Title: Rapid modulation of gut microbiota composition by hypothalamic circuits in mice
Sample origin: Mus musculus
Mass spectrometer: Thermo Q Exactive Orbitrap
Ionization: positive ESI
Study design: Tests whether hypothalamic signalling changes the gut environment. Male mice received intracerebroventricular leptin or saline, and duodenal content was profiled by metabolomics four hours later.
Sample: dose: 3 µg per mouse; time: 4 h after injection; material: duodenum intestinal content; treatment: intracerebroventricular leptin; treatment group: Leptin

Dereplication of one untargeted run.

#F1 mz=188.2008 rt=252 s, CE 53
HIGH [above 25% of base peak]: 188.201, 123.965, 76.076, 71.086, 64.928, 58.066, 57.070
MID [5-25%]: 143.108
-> C11H26NO+; most likely C11H25NO as [M+H]+. No structure assigned. Class: Organonitrogen compounds.
Peaks:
- 57.070: C4H9+
- 58.066: C3H8N+
- 71.086: C5H11+
- 76.076: C3H10NO+
- 188.201: C11H26NO+ (precursor)

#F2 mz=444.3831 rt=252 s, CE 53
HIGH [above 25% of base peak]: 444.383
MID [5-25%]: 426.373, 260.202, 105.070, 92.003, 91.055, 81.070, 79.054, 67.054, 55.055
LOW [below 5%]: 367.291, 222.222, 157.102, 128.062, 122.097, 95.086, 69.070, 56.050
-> Composition C29H50NO2+; not identified further.
Peaks:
- 55.055: C4H7+
- 56.050: C3H6N+
- 67.054: C5H7+
- 69.070: C5H9+
- 79.054: C6H7+
- 81.070: C6H9+
- 91.055: C7H7+
- 95.086: C7H11+
- 105.070: C8H9+
- 122.097: C8H12N+
- 128.062: C10H8+•
- 157.102: C12H13+
- 222.222: C15H28N+
- 260.202: C17H26NO+
- 426.373: C29H48NO+ (loss of H2O)
- 444.383: C29H50NO2+ (precursor)

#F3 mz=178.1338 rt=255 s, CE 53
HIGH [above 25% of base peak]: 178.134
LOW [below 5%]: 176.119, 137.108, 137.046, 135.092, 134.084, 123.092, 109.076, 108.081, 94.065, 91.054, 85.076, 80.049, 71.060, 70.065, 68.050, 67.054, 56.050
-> Composition C10H16N3+; not identified further.
Peaks:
- 56.050: C3H6N+
- 67.054: C5H7+
- 68.050: C4H6N+
- 70.065: C4H8N+
- 71.060: C3H7N2+
- 80.049: C5H6N+ (loss of C5H10N2)
- 85.076: C4H9N2+ (loss of C6H7N)
- 91.054: C7H7+ (loss of C3H9N3)
- 94.065: C6H8N+ (loss of C4H8N2)
- 108.081: C7H10N+ (loss of C3H6N2)
- 109.076: C6H9N2+ (loss of C4H7N)
- 123.092: C7H11N2+ (loss of C3H5N)
- 134.084: C8H10N2+•
- 135.092: C8H11N2+ (loss of C2H5N)
- 137.108: C8H13N2+ (loss of C2H3N)
- 178.134: C10H16N3+ (precursor)

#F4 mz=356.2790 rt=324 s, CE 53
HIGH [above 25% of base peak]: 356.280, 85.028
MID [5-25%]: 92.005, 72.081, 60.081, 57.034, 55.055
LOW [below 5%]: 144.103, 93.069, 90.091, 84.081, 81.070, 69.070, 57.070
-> Composition C20H38NO4+; not identified further.
Peaks:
- 55.055: C4H7+
- 57.034: C3H5O+
- 60.081: C3H10N+
- 69.070: C5H9+
- 72.081: C4H10N+
- 85.028: C4H5O2+
- 356.280: C20H38NO4+ (precursor)

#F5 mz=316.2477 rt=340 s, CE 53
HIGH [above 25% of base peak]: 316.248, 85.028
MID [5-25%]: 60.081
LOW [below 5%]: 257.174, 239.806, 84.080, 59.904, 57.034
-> Level 3: CAR 10:0 | C17H33NO4 | [M+H]+.
Peaks:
- 57.034: C3H5O+
- 60.081: C3H10N+
- 85.028: C4H5O2+
- 316.248: C17H34NO4+ (precursor)

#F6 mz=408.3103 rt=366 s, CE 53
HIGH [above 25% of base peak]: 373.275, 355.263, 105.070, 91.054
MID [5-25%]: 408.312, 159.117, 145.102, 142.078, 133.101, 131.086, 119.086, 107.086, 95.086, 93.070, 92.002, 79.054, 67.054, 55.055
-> Composition C24H42NO4+; not identified further.
Peaks:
- 55.055: C4H7+
- 67.054: C5H7+
- 79.054: C6H7+
- 91.054: C7H7+
- 93.070: C7H9+
- 95.086: C7H11+
- 105.070: C8H9+
- 107.086: C8H11+
- 119.086: C9H11+
- 131.086: C10H11+
- 133.101: C10H13+
- 142.078: C11H10+•
- 145.102: C11H13+
- 159.117: C12H15+
- 355.263: C24H35O2+ (loss of 2 H2O + NH3)
- 373.275: C24H37O3+ (loss of H2O + NH3)
- 408.312: C24H42NO4+ (precursor)

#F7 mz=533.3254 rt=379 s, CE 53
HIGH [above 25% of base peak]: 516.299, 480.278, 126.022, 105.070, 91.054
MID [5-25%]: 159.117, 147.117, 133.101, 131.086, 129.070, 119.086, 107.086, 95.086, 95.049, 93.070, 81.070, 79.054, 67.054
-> Tentative: Taurocholic acid (C26H45NO7S, [M+NH4]+), C1(C(C)CCC(=O)NCCS(=O)(=O)O)CCC2C3C(O)CC4CC(O)CCC4(C)C3CC(O)C12C, or a close isomer.
Peaks:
- 67.054: C5H7+
- 79.054: C6H7+
- 81.070: C6H9+
- 91.054: C7H7+
- 93.070: C7H9+
- 95.086: C7H11+
- 105.070: C8H9+
- 107.086: C8H11+
- 119.086: C9H11+
- 126.022: C2H8NO3S+
- 131.086: C10H11+
- 133.101: C10H13+
- 147.117: C11H15+
- 159.117: C12H15+
- 480.278: C26H42NO5S+ (loss of 2 H2O + NH3)

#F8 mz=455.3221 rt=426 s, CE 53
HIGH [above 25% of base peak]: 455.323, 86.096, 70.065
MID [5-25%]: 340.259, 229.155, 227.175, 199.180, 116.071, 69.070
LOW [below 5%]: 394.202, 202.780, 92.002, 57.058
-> C23H43N4O5+; most likely C23H42N4O5 as [M+H]+. No structure assigned. Class: Polypeptides.
Peaks:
- 69.070: C5H9+
- 70.065: C4H8N+
- 86.096: C5H12N+
- 116.071: C5H10NO2+
- 199.180: C11H23N2O+
- 227.175: C12H23N2O2+
- 229.155: C11H21N2O3+
- 455.323: C23H43N4O5+ (precursor)

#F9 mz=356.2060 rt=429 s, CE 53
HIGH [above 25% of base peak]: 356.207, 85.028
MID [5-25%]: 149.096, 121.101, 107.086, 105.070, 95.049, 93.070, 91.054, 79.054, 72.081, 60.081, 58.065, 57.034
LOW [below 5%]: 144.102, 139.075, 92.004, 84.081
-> CAR 11:3;O2, C18H29NO6, [M+H]+; acylcarnitine by its class-specific fragments.
Peaks:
- 57.034: C3H5O+
- 58.065: C3H8N+
- 60.081: C3H10N+
- 72.081: C4H10N+
- 79.054: C6H7+
- 84.081: C5H10N+
- 85.028: C4H5O2+
- 91.054: C7H7+
- 93.070: C7H9+
- 95.049: C6H7O+
- 105.070: C8H9+
- 107.086: C8H11+
- 121.101: C9H13+
- 149.096: C10H13O+
- 356.207: C18H30NO6+ (precursor)

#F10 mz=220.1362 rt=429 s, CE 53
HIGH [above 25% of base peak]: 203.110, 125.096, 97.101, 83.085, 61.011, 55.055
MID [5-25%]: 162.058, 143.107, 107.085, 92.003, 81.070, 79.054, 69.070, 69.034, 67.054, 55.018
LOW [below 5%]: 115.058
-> Composition C10H22NO2S+; not identified further.
Peaks:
- 55.018: C3H3O+
- 55.055: C4H7+
- 61.011: C2H5S+
- 67.054: C5H7+
- 69.034: C4H5O+
- 69.070: C5H9+
- 79.054: C6H7+
- 81.070: C6H9+
- 83.085: C6H11+
- 97.101: C7H13+
- 107.085: C8H11+
- 115.058: C6H11S+
- 125.096: C8H13O+ (loss of C2H9NOS)
- 143.107: C8H15O2+ (loss of C2H7NS)
- 162.058: C6H12NO2S+ (loss of C4H10)
- 203.110: C10H19O2S+ (loss of NH3)

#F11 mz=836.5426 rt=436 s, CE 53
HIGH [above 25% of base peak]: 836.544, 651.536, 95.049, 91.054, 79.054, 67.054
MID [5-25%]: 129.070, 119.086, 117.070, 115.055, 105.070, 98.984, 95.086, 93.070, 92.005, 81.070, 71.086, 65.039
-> PS 40:6, C46H78NO10P, [M+H]+; phosphatidylserine by its class-specific fragments.
Peaks:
- 65.039: C5H5+
- 67.054: C5H7+
- 71.086: C5H11+
- 79.054: C6H7+
- 81.070: C6H9+
- 91.054: C7H7+
- 93.070: C7H9+
- 95.049: C6H7O+
- 95.086: C7H11+
- 98.984: H4O4P+
- 105.070: C8H9+
- 115.055: C9H7+
- 117.070: C9H9+
- 119.086: C9H11+
- 129.070: C10H9+
- 651.536: C43H71O4+
- 836.544: C46H79NO10P+ (precursor)

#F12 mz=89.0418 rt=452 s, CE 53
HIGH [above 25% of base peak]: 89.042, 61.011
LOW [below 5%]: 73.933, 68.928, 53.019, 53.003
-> Composition C4H9S+; not identified further.
Peaks:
- 61.011: C2H5S+ (loss of C2H4)
- 89.042: C4H9S+ (precursor)

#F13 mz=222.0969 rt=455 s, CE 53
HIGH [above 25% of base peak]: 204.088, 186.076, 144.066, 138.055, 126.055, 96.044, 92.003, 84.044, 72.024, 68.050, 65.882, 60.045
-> Tentative: N-acetylglucosamine (C8H15NO6, [M+H]+), CC(=O)NC1C(O)OC(CO)C(O)C1O, or a close isomer. Alternative with the same formula: N-Acetyl-D-Mannosamine (CC(=O)NC(C=O)C(O)C(O)C(O)CO).
Peaks:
- 60.045: C2H6NO+
- 68.050: C4H6N+
- 84.044: C4H6NO+
- 96.044: C5H6NO+
- 126.055: C6H8NO2+ (loss of C2H8O4)
- 138.055: C7H8NO2+ (loss of CH8O4)
- 144.066: C6H10NO3+ (loss of C2H6O3)
- 186.076: C8H12NO4+ (loss of 2 H2O)

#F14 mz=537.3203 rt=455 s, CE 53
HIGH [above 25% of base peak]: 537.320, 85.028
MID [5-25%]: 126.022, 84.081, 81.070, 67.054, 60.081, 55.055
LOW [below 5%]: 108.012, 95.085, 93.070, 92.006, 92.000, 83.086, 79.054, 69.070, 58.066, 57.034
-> Composition C25H49N2O8S+; not identified further. Class: Fatty Acyls.
Peaks:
- 55.055: C4H7+
- 57.034: C3H5O+
- 60.081: C3H10N+
- 67.054: C5H7+
- 69.070: C5H9+
- 79.054: C6H7+
- 81.070: C6H9+
- 84.081: C5H10N+
- 85.028: C4H5O2+
- 95.085: C7H11+
- 108.012: C2H6NO2S+
- 126.022: C2H8NO3S+
- 537.320: C25H49N2O8S+ (precursor)

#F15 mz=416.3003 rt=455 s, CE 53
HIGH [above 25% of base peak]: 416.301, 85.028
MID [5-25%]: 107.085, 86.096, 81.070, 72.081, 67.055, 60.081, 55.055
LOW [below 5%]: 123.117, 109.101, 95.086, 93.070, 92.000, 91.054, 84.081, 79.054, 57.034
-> Lipid: CAR 15:1;O2 (C22H41NO6, [M+H]+). The places of the oxygens and of any double bond are not determined.
Peaks:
- 55.055: C4H7+
- 57.034: C3H5O+
- 60.081: C3H10N+
- 67.055: C5H7+
- 72.081: C4H10N+
- 79.054: C6H7+
- 81.070: C6H9+
- 84.081: C5H10N+
- 85.028: C4H5O2+
- 86.096: C5H12N+
- 91.054: C7H7+
- 93.070: C7H9+
- 95.086: C7H11+
- 107.085: C8H11+
- 109.101: C8H13+
- 123.117: C9H15+
- 416.301: C22H42NO6+ (precursor)

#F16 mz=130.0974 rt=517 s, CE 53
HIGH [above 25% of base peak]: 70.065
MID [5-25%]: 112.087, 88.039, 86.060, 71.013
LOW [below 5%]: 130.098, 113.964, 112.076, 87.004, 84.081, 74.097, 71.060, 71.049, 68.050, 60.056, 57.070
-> Composition C5H12N3O+; not identified further.
Peaks:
- 70.065: C4H8N+ (loss of CH4N2O)
- 86.060: C4H8NO+ (loss of CH4N2)
- 112.087: C5H10N3+ (loss of H2O)
- 130.098: C5H12N3O+ (precursor)

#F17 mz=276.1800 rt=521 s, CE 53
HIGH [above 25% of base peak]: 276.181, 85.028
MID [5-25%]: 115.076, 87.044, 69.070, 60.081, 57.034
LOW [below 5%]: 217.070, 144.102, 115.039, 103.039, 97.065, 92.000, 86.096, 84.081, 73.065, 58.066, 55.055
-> [M+H]+ of CAR 6:0;O, C13H25NO5 (rule-based lipid annotation). Only the carbons, unsaturation and extra oxygens of the chain are known.
Peaks:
- 57.034: C3H5O+
- 60.081: C3H10N+
- 69.070: C5H9+
- 85.028: C4H5O2+
- 87.044: C4H7O2+
- 115.076: C6H11O2+
- 276.181: C13H26NO5+ (precursor)

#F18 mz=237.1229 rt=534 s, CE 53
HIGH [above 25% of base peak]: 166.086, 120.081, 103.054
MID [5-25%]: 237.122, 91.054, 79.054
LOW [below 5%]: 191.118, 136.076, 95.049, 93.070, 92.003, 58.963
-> Level 3: related to the [M+H]+ ion of N-acetylphenylalanine, CC(=O)NC(Cc1ccccc1)C(=O)O, with +CH3N (+29.0265 Da). That gives C12H16N2O3 ([M+H]+). The scaffold is a hypothesis.
Peaks:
- 79.054: C6H7+
- 91.054: C7H7+
- 93.070: C7H9+
- 95.049: C6H7O+
- 103.054: C8H7+
- 120.081: C8H10N+
- 136.076: C8H10NO+
- 166.086: C9H12NO2+ (loss of C3H5NO)
- 191.118: C11H15N2O+ (loss of CH2O2)
- 237.122: C12H17N2O3+ (precursor)

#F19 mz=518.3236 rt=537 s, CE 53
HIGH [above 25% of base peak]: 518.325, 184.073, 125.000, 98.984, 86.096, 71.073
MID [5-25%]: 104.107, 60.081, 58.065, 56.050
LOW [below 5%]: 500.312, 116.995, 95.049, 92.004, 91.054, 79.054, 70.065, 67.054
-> Composition C24H50NNaO7P+; not identified further. This ion alone may not settle the call.
Peaks:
- 56.050: C3H6N+
- 58.065: C3H8N+
- 60.081: C3H10N+
- 86.096: C5H12N+
- 104.107: C5H14NO+
- 518.325: C24H50NNaO7P+ (precursor)

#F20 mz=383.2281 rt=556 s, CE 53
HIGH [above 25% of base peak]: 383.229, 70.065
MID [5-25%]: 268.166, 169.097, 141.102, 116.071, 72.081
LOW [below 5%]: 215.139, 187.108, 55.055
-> C18H31N4O5+; most likely C18H30N4O5 as [M+H]+. No structure assigned.
Peaks:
- 70.065: C4H8N+
- 72.081: C4H10N+
- 116.071: C5H10NO2+
- 141.102: C7H13N2O+
- 169.097: C8H13N2O2+
- 268.166: C13H22N3O3+
- 383.229: C18H31N4O5+ (precursor)
Candidates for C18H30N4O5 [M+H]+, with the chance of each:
- CC(N)C(=O)N1CCCC1C(=O)NC(C(=O)N1CCCC1C(=O)O)C(C)C (in silico), p=0.20
- other, p=0.80

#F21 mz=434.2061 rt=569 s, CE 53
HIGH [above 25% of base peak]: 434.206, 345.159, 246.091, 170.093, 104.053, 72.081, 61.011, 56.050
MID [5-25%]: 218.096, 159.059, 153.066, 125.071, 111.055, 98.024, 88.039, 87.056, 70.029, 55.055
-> C17H32N5O6S+; most likely C17H31N5O6S as [M+H]+. No structure assigned.
Peaks:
- 55.055: C4H7+
- 56.050: C3H6N+
- 61.011: C2H5S+
- 70.029: C3H4NO+
- 72.081: C4H10N+
- 87.056: C3H7N2O+
- 88.039: C3H6NO2+
- 98.024: C4H4NO2+
- 104.053: C4H10NS+
- 111.055: C5H7N2O+
- 125.071: C6H9N2O+
- 153.066: C7H9N2O2+
- 159.059: C6H11N2OS+
- 170.093: C7H12N3O2+
- 246.091: C9H16N3O3S+
- 345.159: C14H25N4O4S+ (loss of C3H7NO2)
- 434.206: C17H32N5O6S+ (precursor)
Candidates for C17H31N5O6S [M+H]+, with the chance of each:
- CSCCC(NC(=O)C(N)CC(N)=O)C(=O)NC(C(=O)NC(C)C(=O)O)C(C)C (in silico), p=0.18
- other, p=0.82

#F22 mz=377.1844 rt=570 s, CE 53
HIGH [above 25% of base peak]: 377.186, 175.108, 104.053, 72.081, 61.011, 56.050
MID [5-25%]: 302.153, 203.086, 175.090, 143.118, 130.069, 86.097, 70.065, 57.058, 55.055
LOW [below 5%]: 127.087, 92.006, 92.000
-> C15H29N4O5S+; most likely C15H28N4O5S as [M+H]+. No structure assigned.
Peaks:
- 55.055: C4H7+
- 56.050: C3H6N+
- 61.011: C2H5S+
- 70.065: C4H8N+
- 72.081: C4H10N+
- 86.097: C5H12N+
- 104.053: C4H10NS+
- 127.087: C6H11N2O+
- 130.069: C6H12NS+
- 143.118: C7H15N2O+
- 175.090: C7H15N2OS+
- 175.108: C7H15N2O3+
- 203.086: C8H15N2O2S+
- 302.153: C13H24N3O3S+ (loss of C2H5NO2)
- 377.186: C15H29N4O5S+ (precursor)
Candidates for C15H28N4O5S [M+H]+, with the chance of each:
- CSCCC(N)C(=O)NC(C)C(=O)NC(C(=O)NCC(=O)O)C(C)C (in silico), p=0.20
- other, p=0.80

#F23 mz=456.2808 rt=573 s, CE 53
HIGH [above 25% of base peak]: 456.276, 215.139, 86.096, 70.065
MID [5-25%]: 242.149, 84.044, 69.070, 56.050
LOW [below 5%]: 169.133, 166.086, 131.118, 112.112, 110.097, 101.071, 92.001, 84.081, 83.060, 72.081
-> Composition C21H38N5O6+; not identified further.
Peaks:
- 56.050: C3H6N+
- 69.070: C5H9+
- 70.065: C4H8N+
- 84.044: C4H6NO+
- 86.096: C5H12N+
- 131.118: C6H15N2O+
- 169.133: C9H17N2O+
- 215.139: C10H19N2O3+
- 242.149: C11H20N3O3+

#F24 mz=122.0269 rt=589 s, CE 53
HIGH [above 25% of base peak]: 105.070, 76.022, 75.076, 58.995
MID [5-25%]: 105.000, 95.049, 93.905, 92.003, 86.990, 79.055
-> C3H7NO2S, seen as [M+H]+; assigned to Cysteine, NC(CS)C(=O)O.
Peaks:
- 58.995: C2H3S+ (loss of CH5NO2)
- 76.022: C2H6NS+ (loss of CH2O2)
- 86.990: C3H3OS+ (loss of H2O + NH3)
- 105.000: C3H5O2S+ (loss of NH3)
Candidates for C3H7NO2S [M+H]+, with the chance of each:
- Cysteine, NC(CS)C(=O)O, p=0.97
- other, p=0.03

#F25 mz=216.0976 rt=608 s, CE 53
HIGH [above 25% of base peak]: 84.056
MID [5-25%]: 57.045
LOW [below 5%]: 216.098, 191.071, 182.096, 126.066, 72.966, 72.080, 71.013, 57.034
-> C8H14N3O4+; most likely C8H13N3O4 as [M+H]+. No structure assigned.
Peaks:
- 57.045: C2H5N2+
- 84.056: C3H6N3+
- 216.098: C8H14N3O4+ (precursor)
Candidates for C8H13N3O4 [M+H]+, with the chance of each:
- 5-aminoimidazole ribonucleoside, Nc1cncn1C1OC(CO)C(O)C1O, p=0.10
- 2-(hydroxymethyl)-5-(1H-1,2,4-triazin-2-yl)oxolane-3,4-diol, OCC1OC(N2C=NC=CN2)C(O)C1O, p=0.09
- Nc1cn(C2OC(CO)C(O)C2O)cn1 (in silico), p=0.04
- other, p=0.77

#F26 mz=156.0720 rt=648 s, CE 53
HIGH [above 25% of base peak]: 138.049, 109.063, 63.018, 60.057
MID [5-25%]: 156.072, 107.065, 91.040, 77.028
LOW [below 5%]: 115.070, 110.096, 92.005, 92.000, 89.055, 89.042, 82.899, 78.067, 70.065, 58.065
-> No annotation.

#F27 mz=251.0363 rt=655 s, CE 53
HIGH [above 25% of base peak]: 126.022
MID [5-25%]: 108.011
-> Composition C4H15N2O6S2+; not identified further.
Peaks:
- 108.011: C2H6NO2S+
- 126.022: C2H8NO3S+

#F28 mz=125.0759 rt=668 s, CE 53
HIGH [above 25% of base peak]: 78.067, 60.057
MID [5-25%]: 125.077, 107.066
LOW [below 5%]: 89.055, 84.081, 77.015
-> Unassigned.

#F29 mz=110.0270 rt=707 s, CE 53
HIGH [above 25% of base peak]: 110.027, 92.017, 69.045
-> C2H8NO2S+; most likely C2H7NO2S as [M+H]+. No structure assigned.
Peaks:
- 92.017: C2H6NOS+ (loss of H2O)
- 110.027: C2H8NO2S+ (precursor)
Candidates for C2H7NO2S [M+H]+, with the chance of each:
- Hypotaurine, NCCS(=O)O, p=0.21
- other, p=0.79
